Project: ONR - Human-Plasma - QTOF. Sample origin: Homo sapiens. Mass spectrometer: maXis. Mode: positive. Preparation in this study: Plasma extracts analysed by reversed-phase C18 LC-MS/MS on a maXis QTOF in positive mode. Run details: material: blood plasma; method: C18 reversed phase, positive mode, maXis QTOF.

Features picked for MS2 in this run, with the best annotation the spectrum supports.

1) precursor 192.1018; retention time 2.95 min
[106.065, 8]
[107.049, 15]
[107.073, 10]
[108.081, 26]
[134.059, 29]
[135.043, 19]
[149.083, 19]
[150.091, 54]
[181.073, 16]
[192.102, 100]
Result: Composition C11H14NO2+; not identified further. Likely class: Pyridines and derivatives.
Annotated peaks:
  192.102 C11H14NO2+ precursor
  150.091 C9H12NO+
  149.083 C9H11NO+•
  135.043 C8H7O2+
  134.059 C8H8NO+
  108.081 C7H10N+
  107.073 C7H9N+•
  107.049 C7H7O+
  106.065 C7H8N+

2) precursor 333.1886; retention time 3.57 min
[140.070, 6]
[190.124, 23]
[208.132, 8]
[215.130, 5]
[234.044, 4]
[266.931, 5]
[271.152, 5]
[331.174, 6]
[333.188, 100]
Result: Unknown.

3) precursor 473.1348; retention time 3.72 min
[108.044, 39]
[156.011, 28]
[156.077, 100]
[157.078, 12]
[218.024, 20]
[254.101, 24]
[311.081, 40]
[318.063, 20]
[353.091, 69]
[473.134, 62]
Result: C18H25N4O9S+; most likely C18H24N4O9S as [M+H]+. No structure assigned. Likely class: Benzene and substituted derivatives.
Possible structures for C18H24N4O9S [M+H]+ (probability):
  COc1cc(NS(=O)(=O)c2ccc(NC3OC(CO)C(O)C(O)C3O)cc2)nc(OC)n1 (in silico), p=0.18
  not listed, p=0.82
Annotated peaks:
  473.134 C18H25N4O9S+ precursor
  318.063 C12H16NO7S+
  311.081 C12H15N4O4S+
  156.077 C6H10N3O2+
  156.011 C6H6NO2S+
  108.044 C6H6NO+
